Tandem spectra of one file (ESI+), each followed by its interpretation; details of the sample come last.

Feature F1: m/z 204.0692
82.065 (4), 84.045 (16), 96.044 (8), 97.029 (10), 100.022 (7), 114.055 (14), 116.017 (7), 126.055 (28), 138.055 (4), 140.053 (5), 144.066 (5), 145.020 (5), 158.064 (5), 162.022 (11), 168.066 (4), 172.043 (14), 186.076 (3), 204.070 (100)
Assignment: Ion formula C8H14NO3S+; adduct and structure open. Retention time: 810 s.
Assigned peaks: 82.065 C5H8N+ loss of C3H6O3S | 84.045 C4H6NO+ loss of C4H8O2S | 96.044 C5H6NO+ loss of C3H8O2S | 97.029 C5H5O2+ loss of C3H9NOS | 100.022 C4H6NS+ loss of C4H8O3 | 114.055 C5H8NO2+ loss of C3H6OS | 116.017 C4H6NOS+ loss of C4H8O2 | 126.055 C6H8NO2+ loss of C2H6OS | 138.055 C7H8NO2+ loss of CH6OS | 140.053 C7H10NS+ loss of CH2O2 + H2O | 144.066 C6H10NO3+ loss of C2H4S | 158.064 C7H12NOS+ loss of CH2O2 | 162.022 C5H8NO3S+ loss of C3H6 | 168.066 C8H10NO3+ loss of H4S | 172.043 C7H10NO2S+ loss of CH4O | 204.070 C8H14NO3S+ precursor

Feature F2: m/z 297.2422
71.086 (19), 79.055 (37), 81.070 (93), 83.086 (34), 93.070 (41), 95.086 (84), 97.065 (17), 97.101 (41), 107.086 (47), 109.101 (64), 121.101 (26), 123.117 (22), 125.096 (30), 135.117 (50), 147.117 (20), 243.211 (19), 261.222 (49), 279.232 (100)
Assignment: Ion formula C18H33O3+; adduct and structure open. Retention time: 771 s.
Assigned peaks: 71.086 C5H11+ | 79.055 C6H7+ | 81.070 C6H9+ | 83.086 C6H11+ | 93.070 C7H9+ | 95.086 C7H11+ | 97.065 C6H9O+ | 97.101 C7H13+ | 107.086 C8H11+ loss of C10H22O3 | 109.101 C8H13+ loss of C10H20O3 | 121.101 C9H13+ loss of C9H20O3 | 123.117 C9H15+ loss of C9H18O3 | 125.096 C8H13O+ loss of C10H20O2 | 135.117 C10H15+ loss of C8H18O3 | 147.117 C11H15+ loss of C7H18O3 | 243.211 C18H27+ loss of 3 H2O | 261.222 C18H29O+ loss of 2 H2O | 279.232 C18H31O2+ loss of H2O

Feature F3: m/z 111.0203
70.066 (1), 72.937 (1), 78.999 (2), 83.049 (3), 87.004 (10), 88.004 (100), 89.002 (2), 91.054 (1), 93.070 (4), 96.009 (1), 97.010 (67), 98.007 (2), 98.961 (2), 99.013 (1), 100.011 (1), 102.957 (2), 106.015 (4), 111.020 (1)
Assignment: Unknown. Retention time: 772 s.

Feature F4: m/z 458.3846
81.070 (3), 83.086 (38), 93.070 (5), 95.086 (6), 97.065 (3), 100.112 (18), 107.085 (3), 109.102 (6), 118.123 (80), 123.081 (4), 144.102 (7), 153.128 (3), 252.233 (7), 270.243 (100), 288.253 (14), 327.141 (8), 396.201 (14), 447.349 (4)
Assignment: C26H52NO5+; most likely C26H51NO5 as [M+H]+. No structure assigned. Likely class: Fatty Acyls. Retention time: 805 s.
Assigned peaks: 83.086 C6H11+ | 93.070 C7H9+ | 95.086 C7H11+ | 100.112 C6H14N+ | 109.102 C8H13+ | 118.123 C6H16NO+ | 123.081 C8H11O+ | 144.102 C7H14NO2+ | 252.233 C16H30NO+ | 270.243 C16H32NO2+ loss of C10H20O3 | 288.253 C16H34NO3+ loss of C10H18O2

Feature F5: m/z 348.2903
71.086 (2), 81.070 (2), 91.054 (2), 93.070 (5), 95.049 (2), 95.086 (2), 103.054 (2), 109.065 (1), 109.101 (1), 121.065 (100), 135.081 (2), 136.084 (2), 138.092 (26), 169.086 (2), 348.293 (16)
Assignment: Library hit: CCCCCCCCCCCCCC(=O)NCCc1ccc(O)cc1; C22H37NO2; [M+H]+. Chain, branch and double-bond positions are not determined. Retention time: 804 s.
Assigned peaks: 71.086 C5H11+ | 81.070 C6H9+ | 91.054 C7H7+ | 93.070 C7H9+ | 95.049 C6H7O+ | 95.086 C7H11+ | 103.054 C8H7+ | 109.101 C8H13+ | 121.065 C8H9O+ | 138.092 C8H12NO+ | 348.293 C22H38NO2+ precursor

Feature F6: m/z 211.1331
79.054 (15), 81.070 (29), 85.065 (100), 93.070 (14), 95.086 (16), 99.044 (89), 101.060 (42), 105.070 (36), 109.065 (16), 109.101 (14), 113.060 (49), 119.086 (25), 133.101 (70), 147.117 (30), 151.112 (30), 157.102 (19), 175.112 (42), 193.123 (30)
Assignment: Ion formula C12H19O3+; adduct and structure open. Retention time: 780 s.
Assigned peaks: 79.054 C6H7+ loss of C6H12O3 | 81.070 C6H9+ loss of C6H10O3 | 85.065 C5H9O+ loss of C7H10O2 | 93.070 C7H9+ loss of C5H10O3 | 95.086 C7H11+ loss of C5H8O3 | 99.044 C5H7O2+ loss of C7H12O | 101.060 C5H9O2+ loss of C7H10O | 105.070 C8H9+ loss of C4H10O3 | 109.065 C7H9O+ loss of C5H10O2 | 109.101 C8H13+ loss of C4H6O3 | 113.060 C6H9O2+ loss of C6H10O | 119.086 C9H11+ loss of C3H8O3 | 133.101 C10H13+ loss of C2H6O3 | 147.117 C11H15+ loss of CH2O2 + H2O | 151.112 C10H15O+ loss of C2H4O2 | 157.102 C12H13+ loss of 3 H2O | 175.112 C12H15O+ loss of 2 H2O | 193.123 C12H17O2+ loss of H2O

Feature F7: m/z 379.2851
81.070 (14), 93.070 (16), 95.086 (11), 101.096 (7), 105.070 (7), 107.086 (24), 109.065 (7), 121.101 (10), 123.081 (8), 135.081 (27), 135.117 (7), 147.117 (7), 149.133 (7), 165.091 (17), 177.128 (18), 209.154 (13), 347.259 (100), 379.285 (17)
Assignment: Ion formula C23H39O4+; adduct and structure open. Retention time: 806 s.
Assigned peaks: 81.070 C6H9+ | 93.070 C7H9+ | 95.086 C7H11+ | 101.096 C6H13O+ | 105.070 C8H9+ | 107.086 C8H11+ | 109.065 C7H9O+ | 121.101 C9H13+ | 123.081 C8H11O+ | 135.081 C9H11O+ | 135.117 C10H15+ | 147.117 C11H15+ | 149.133 C11H17+ | 165.091 C10H13O2+ | 177.128 C12H17O+ | 209.154 C13H21O2+ loss of C10H18O2 | 347.259 C22H35O3+ loss of CH4O | 379.285 C23H39O4+ precursor

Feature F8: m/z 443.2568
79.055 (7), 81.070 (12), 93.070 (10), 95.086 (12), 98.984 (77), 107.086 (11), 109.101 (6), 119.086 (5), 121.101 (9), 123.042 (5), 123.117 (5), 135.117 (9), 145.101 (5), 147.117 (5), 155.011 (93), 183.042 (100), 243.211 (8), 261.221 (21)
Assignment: Ion formula C23H40O6P+; adduct and structure open. This ion alone may not settle the call. Retention time: 789 s.
Assigned peaks: 79.055 C6H7+ | 81.070 C6H9+ | 93.070 C7H9+ | 95.086 C7H11+ | 98.984 H4O4P+ | 107.086 C8H11+ | 109.101 C8H13+ | 119.086 C9H11+ | 121.101 C9H13+ | 123.117 C9H15+ | 135.117 C10H15+ | 145.101 C11H13+ | 147.117 C11H15+ | 155.011 C3H8O5P+ | 183.042 C5H12O5P+ | 243.211 C18H27+ | 261.221 C18H29O+ loss of C5H11O5P

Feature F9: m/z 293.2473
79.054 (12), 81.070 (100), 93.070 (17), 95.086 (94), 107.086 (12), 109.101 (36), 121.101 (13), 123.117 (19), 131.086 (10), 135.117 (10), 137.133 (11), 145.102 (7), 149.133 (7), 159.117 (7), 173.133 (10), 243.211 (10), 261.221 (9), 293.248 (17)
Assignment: C19H33O2+; most likely C19H32O2 as [M+H]+. No structure assigned. Likely class: Fatty Acyls. Retention time: 795 s.
Assigned peaks: 79.054 C6H7+ | 81.070 C6H9+ | 93.070 C7H9+ | 95.086 C7H11+ loss of C12H22O2 | 107.086 C8H11+ loss of C11H22O2 | 109.101 C8H13+ loss of C11H20O2 | 121.101 C9H13+ loss of C10H20O2 | 123.117 C9H15+ loss of C10H18O2 | 131.086 C10H11+ loss of C9H22O2 | 135.117 C10H15+ loss of C9H18O2 | 137.133 C10H17+ loss of C9H16O2 | 145.102 C11H13+ loss of C8H20O2 | 149.133 C11H17+ loss of C8H16O2 | 159.117 C12H15+ loss of C7H18O2 | 243.211 C18H27+ loss of CH6O2 | 261.221 C18H29O+ loss of CH4O | 293.248 C19H33O2+ precursor

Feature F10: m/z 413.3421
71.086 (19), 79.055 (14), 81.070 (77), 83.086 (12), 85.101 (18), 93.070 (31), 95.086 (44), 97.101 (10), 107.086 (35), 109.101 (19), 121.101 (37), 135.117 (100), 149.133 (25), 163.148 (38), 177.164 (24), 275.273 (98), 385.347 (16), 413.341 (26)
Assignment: Ion formula C28H45O2+; adduct and structure open. Retention time: 774 s.
Assigned peaks: 71.086 C5H11+ | 79.055 C6H7+ | 81.070 C6H9+ | 83.086 C6H11+ | 85.101 C6H13+ | 93.070 C7H9+ | 95.086 C7H11+ | 97.101 C7H13+ | 107.086 C8H11+ | 109.101 C8H13+ | 121.101 C9H13+ | 135.117 C10H15+ | 149.133 C11H17+ | 163.148 C12H19+ | 177.164 C13H21+ | 275.273 C20H35+ loss of C8H10O2 | 385.347 C27H45O+ loss of CO | 413.341 C28H45O2+ precursor

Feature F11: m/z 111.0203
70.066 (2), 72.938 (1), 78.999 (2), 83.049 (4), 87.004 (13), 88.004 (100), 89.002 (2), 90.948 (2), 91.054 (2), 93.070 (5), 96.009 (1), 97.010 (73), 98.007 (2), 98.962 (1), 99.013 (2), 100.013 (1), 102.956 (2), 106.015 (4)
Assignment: Unassigned. Retention time: 813 s.

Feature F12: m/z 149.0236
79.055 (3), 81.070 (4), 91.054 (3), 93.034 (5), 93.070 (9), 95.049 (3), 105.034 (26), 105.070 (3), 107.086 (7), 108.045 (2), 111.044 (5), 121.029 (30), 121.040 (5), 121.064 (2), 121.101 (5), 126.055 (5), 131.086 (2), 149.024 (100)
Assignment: Ion formula C8H5O3+; adduct and structure open. Retention time: 773 s.
Assigned peaks: 93.034 C6H5O+ loss of C2O2 | 105.034 C7H5O+ loss of CO2 | 121.029 C7H5O2+ loss of CO | 149.024 C8H5O3+ precursor

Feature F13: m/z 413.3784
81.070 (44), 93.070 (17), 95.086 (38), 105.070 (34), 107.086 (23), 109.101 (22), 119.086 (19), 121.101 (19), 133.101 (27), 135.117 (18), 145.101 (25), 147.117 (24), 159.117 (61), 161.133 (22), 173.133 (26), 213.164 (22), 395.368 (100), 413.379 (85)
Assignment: Ion formula C29H49O+; adduct and structure open. Likely class: Steroids and steroid derivatives. Retention time: 806 s.
Assigned peaks: 81.070 C6H9+ | 93.070 C7H9+ | 95.086 C7H11+ | 105.070 C8H9+ | 107.086 C8H11+ | 109.101 C8H13+ | 119.086 C9H11+ | 121.101 C9H13+ | 133.101 C10H13+ | 135.117 C10H15+ | 145.101 C11H13+ | 147.117 C11H15+ | 159.117 C12H15+ | 161.133 C12H17+ | 173.133 C13H17+ | 213.164 C16H21+ | 395.368 C29H47+ loss of H2O | 413.379 C29H49O+ precursor

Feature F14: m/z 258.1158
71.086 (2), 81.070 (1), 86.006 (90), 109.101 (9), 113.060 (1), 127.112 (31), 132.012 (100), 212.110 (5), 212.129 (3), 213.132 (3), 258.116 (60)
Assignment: Tentative composition C12H20NO3S+. Retention time: 830 s.
Assigned peaks: 86.006 C3H4NS+ loss of C9H16O3 | 109.101 C8H13+ loss of C4H7NO3S | 127.112 C8H15O+ loss of C4H5NO2S | 132.012 C4H6NO2S+ loss of C8H14O | 212.110 C11H18NOS+ loss of CH2O2 | 258.116 C12H20NO3S+ precursor

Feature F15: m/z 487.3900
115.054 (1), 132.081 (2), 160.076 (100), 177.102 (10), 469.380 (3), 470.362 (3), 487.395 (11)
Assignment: Ion formula C30H51N2O3+; adduct and structure open. Likely class: Indoles and derivatives. Retention time: 799 s.
Assigned peaks: 160.076 C10H10NO+ | 177.102 C10H13N2O+ | 487.395 C30H51N2O3+ precursor

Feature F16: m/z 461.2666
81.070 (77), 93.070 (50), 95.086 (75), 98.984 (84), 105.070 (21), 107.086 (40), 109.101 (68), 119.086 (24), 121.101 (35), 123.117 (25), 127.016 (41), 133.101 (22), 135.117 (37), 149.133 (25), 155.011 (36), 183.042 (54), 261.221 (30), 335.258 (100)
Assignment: C23H42O7P+; most likely C23H41O7P as [M+H]+. No structure assigned. Likely class: Glycerophospholipids. Retention time: 802 s.
Candidates for C23H41O7P [M+H]+, with the chance of each: CCC=CCC=CCC=CCCCCCCCC(=O)OCC(O)COP(=O)(O)OCC 43% | CCC=CCC=CCC=CCCCCCCCC(=O)OC(CO)COP(=O)(O)OCC (in silico) 4% | other 53%
Assigned peaks: 81.070 C6H9+ | 93.070 C7H9+ | 95.086 C7H11+ | 98.984 H4O4P+ | 105.070 C8H9+ | 107.086 C8H11+ | 109.101 C8H13+ | 119.086 C9H11+ | 121.101 C9H13+ | 123.117 C9H15+ | 127.016 C2H8O4P+ | 133.101 C10H13+ | 135.117 C10H15+ | 149.133 C11H17+ | 155.011 C3H8O5P+ | 183.042 C5H12O5P+ | 261.221 C18H29O+ | 335.258 C21H35O3+ loss of C2H7O4P

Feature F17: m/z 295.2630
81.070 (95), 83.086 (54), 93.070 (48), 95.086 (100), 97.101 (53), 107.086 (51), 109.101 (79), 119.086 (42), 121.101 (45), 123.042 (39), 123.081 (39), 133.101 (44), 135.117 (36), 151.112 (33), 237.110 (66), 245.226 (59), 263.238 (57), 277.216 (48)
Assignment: Ion formula C19H35O2+; adduct and structure open. Likely class: Fatty Acyls. Retention time: 817 s.
Assigned peaks: 81.070 C6H9+ | 83.086 C6H11+ | 93.070 C7H9+ | 95.086 C7H11+ | 97.101 C7H13+ loss of C12H22O2 | 107.086 C8H11+ loss of C11H24O2 | 109.101 C8H13+ loss of C11H22O2 | 119.086 C9H11+ loss of C10H24O2 | 121.101 C9H13+ loss of C10H22O2 | 123.081 C8H11O+ loss of C11H24O | 133.101 C10H13+ loss of C9H22O2 | 135.117 C10H15+ loss of C9H20O2 | 151.112 C10H15O+ loss of C9H20O | 245.226 C18H29+ loss of CH6O2 | 263.238 C18H31O+ loss of CH4O

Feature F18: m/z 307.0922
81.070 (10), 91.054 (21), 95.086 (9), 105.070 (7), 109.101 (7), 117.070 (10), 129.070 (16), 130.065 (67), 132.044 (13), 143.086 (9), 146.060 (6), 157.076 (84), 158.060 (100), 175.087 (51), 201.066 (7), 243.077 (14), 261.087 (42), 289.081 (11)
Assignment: C14H15N2O6+; most likely C14H14N2O6 as [M+H]+. No structure assigned. Retention time: 776 s.
Assigned peaks: 81.070 C6H9+ | 91.054 C7H7+ | 95.086 C7H11+ | 105.070 C8H9+ | 117.070 C9H9+ loss of C5H6N2O6 | 129.070 C10H9+ loss of C4H6N2O6 | 130.065 C9H8N+ loss of C5H7NO6 | 132.044 C8H6NO+ loss of C6H9NO5 | 143.086 C11H11+ loss of C3H4N2O6 | 146.060 C9H8NO+ loss of C5H7NO5 | 157.076 C10H9N2+ loss of C4H6O6 | 158.060 C10H8NO+ loss of C4H7NO5 | 175.087 C10H11N2O+ loss of C4H4O5 | 201.066 C11H9N2O2+ loss of C3H6O4 | 243.077 C13H11N2O3+ loss of CH2O2 + H2O | 261.087 C13H13N2O4+ loss of CH2O2 | 289.081 C14H13N2O5+ loss of H2O

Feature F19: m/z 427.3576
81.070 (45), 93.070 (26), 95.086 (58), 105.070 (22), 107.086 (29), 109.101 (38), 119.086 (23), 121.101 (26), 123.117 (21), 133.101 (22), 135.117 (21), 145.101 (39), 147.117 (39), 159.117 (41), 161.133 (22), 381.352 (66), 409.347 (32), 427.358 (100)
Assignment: Ion formula C29H47O2+; adduct and structure open. Retention time: 776 s.
Assigned peaks: 81.070 C6H9+ | 93.070 C7H9+ | 95.086 C7H11+ | 105.070 C8H9+ | 107.086 C8H11+ | 109.101 C8H13+ | 119.086 C9H11+ | 121.101 C9H13+ | 123.117 C9H15+ | 133.101 C10H13+ | 135.117 C10H15+ | 145.101 C11H13+ | 147.117 C11H15+ | 159.117 C12H15+ | 161.133 C12H17+ | 381.352 C28H45+ loss of CH2O2 | 409.347 C29H45O+ loss of H2O | 427.358 C29H47O2+ precursor

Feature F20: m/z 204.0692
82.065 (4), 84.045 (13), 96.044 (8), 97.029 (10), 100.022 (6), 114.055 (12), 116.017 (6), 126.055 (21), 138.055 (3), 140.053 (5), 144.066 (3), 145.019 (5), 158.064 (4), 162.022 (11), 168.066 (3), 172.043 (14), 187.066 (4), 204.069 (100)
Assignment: Ion formula C8H14NO3S+; adduct and structure open. Retention time: 782 s.
Assigned peaks: 82.065 C5H8N+ loss of C3H6O3S | 84.045 C4H6NO+ loss of C4H8O2S | 96.044 C5H6NO+ loss of C3H8O2S | 97.029 C5H5O2+ loss of C3H9NOS | 100.022 C4H6NS+ loss of C4H8O3 | 114.055 C5H8NO2+ loss of C3H6OS | 116.017 C4H6NOS+ loss of C4H8O2 | 126.055 C6H8NO2+ loss of C2H6OS | 138.055 C7H8NO2+ loss of CH6OS | 140.053 C7H10NS+ loss of CH2O2 + H2O | 144.066 C6H10NO3+ loss of C2H4S | 158.064 C7H12NOS+ loss of CH2O2 | 162.022 C5H8NO3S+ loss of C3H6 | 168.066 C8H10NO3+ loss of H4S | 172.043 C7H10NO2S+ loss of CH4O | 204.069 C8H14NO3S+ precursor

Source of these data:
Organism or sample type: Solanum lycopersicum
MS platform: Q Exactive
Study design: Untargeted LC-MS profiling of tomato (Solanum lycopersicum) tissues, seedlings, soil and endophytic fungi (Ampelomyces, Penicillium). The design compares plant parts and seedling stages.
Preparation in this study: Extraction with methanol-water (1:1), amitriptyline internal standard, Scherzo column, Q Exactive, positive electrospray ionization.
Material: Locular Tissue
Extract: methanol-water (1:1)
Method: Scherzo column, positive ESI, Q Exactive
Dataset: Tomato Endophyte Positive Mode
